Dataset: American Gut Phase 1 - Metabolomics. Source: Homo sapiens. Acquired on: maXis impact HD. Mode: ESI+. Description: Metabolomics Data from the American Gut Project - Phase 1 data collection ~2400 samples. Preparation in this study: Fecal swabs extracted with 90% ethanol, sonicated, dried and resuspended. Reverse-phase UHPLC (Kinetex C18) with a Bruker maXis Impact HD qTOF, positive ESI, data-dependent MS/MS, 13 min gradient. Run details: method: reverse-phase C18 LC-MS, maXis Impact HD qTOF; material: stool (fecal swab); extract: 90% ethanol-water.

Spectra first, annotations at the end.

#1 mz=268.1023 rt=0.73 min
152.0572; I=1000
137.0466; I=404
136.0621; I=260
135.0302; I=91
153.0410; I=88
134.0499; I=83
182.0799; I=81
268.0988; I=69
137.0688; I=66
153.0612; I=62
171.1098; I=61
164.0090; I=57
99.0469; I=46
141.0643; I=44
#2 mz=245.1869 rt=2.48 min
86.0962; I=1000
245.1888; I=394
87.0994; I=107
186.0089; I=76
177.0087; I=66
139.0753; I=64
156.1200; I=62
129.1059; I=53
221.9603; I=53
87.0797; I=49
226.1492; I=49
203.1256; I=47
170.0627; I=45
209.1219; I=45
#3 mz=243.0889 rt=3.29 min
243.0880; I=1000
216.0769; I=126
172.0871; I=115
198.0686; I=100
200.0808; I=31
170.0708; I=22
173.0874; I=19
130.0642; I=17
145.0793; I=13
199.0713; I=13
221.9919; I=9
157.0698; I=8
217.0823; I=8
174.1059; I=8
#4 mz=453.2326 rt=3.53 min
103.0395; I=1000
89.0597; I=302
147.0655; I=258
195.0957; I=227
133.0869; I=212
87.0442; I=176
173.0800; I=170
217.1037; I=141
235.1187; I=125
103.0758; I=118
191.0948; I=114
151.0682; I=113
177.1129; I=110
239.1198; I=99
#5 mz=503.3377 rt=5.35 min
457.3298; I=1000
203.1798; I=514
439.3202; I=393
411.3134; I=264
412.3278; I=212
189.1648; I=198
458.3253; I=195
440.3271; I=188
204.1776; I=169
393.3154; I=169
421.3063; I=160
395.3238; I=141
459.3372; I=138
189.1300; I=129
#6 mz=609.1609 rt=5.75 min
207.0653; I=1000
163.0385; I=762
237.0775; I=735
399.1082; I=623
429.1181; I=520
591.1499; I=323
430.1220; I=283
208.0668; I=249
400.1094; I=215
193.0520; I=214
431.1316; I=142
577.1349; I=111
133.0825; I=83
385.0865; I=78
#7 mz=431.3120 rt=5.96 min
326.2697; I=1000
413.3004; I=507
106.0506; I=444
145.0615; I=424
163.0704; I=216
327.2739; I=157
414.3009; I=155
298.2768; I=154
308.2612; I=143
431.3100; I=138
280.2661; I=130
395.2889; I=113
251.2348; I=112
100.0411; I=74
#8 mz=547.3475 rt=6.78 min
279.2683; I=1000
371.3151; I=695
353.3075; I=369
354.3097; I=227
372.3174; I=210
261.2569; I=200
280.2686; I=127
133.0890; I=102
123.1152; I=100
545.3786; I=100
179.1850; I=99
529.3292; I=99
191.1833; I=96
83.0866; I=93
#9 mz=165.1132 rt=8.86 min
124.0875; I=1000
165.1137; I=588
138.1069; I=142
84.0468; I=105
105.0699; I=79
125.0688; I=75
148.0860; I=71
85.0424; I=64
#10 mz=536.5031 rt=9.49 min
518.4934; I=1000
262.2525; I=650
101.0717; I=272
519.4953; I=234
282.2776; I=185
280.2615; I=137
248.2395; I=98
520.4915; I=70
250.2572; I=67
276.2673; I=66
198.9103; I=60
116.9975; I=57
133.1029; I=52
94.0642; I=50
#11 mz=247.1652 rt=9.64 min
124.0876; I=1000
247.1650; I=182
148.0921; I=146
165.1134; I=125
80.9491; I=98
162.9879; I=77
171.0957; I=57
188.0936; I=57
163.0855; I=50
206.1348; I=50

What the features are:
1 (268.1023): Likely formula C10H13N5O4 ([M+H]+, ion C10H14N5O4+).
Annotated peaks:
- 135.0302: C5H3N4O+
- 136.0621: C5H6N5+
- 137.0466: C7H7NO2+•
- 152.0572: C5H6N5O+
- 153.0410: C5H5N4O2+
2 (245.1869): Likely formula C12H24N2O3 ([M+H]+, ion C12H25N2O3+). Likely class: Carboxylic acids and derivatives.
Annotated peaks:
- 86.0962: C5H12N+
- 87.0797: C5H11O+
3 (243.0889): [M+H]+ of lumichrome (C12H10N4O2); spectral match. Cc1cc2nc3nc(O)nc(O)c3nc2cc1C.
Annotated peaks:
- 130.0642: C9H8N+
- 170.0708: C10H8N3+
- 172.0871: C10H10N3+
- 200.0808: C11H10N3O+
- 216.0769: C11H10N3O2+
- 243.0880: C12H11N4O2+ (precursor)
4 (453.2326): The ion is C20H37O11+.
Annotated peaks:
- 87.0442: C4H7O2+
- 89.0597: C4H9O2+
- 103.0395: C4H7O3+
- 103.0758: C5H11O2+
- 147.0655: C6H11O4+
- 173.0800: C8H13O4+
- 177.1129: C8H17O4+
5 (503.3377): The ion is C30H47O6+.
Structure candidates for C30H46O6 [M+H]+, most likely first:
- Medicagenic acid, CC1(C)CCC2(C(=O)O)CCC3(C)C(=CCC4C5(C)CC(O)C(O)C(C)(C(=O)O)C5CCC43C)C2C1 (0.35)
- CC1CCC2(C(=O)O)CCC3(C(=O)O)C(=CCC4C5(C)CC(O)C(O)C(C)(C)C5CCC43C)C2C1C (0.08)
- C=C(CO)C1CCC2(C(=O)O)CCC3(C)C(CCC4C5(C)CCC(O)C(C)(C(=O)O)C5CCC43C)C12 (0.04)
- none of these (0.53)
Annotated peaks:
- 203.1798: C15H23+
- 393.3154: C28H41O+
- 439.3202: C29H43O3+
- 440.3271: C29H44O3+•
- 457.3298: C29H45O4+
6 (609.1609): Likely formula C31H28O13 ([M+H]+, ion C31H29O13+).
Annotated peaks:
- 163.0385: C9H7O3+
- 207.0653: C11H11O4+
- 399.1082: C21H19O8+
- 429.1181: C22H21O9+
- 431.1316: C22H23O9+
- 577.1349: C30H25O12+
- 591.1499: C31H27O12+
7 (431.3120): Likely formula C22H42N2O6 ([M+H]+, ion C22H43N2O6+). Likely class: Carboxylic acids and derivatives.
Structure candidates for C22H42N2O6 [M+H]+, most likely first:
- N-3-hydroxy-13-methyl-hexadecanoyl glycyl-serine, CC(C)CCCCCCCCCCCC(O)CC(=O)NCC(=O)NC(CO)C(=O)O (0.46)
- CCCCCCCCCCCCCCC(O)CC(=O)NCC(=O)NC(CO)C(=O)O (in silico) (0.04)
- none of these (0.50)
Annotated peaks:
- 106.0506: C3H8NO3+
- 145.0615: C5H9N2O3+
- 163.0704: C5H11N2O4+
- 326.2697: C19H36NO3+
- 395.2889: C22H39N2O4+
- 413.3004: C22H41N2O5+
- 431.3100: C22H43N2O6+ (precursor)
8 (547.3475): The ion is C28H51O10+.
Annotated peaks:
- 261.2569: C19H33+
- 279.2683: C19H35O+
- 371.3151: C22H43O4+
9 (165.1132): The ion is C8H13N4+.
Annotated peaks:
- 124.0875: C6H10N3+
- 148.0860: C8H10N3+
- 165.1137: C8H13N4+ (precursor)
10 (536.5031): Likely formula C34H65NO3 ([M+H]+, ion C34H66NO3+). Likely class: Sphingolipids.
Annotated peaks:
- 94.0642: C6H8N+
- 262.2525: C18H32N+
- 276.2673: C19H34N+
- 280.2615: C18H34NO+
- 282.2776: C18H36NO+
- 518.4934: C34H64NO2+
11 (247.1652): The ion is C12H19N6+.
Annotated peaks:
- 124.0876: C6H10N3+
- 165.1134: C8H13N4+
- 188.0936: C9H10N5+
- 247.1650: C12H19N6+ (precursor)
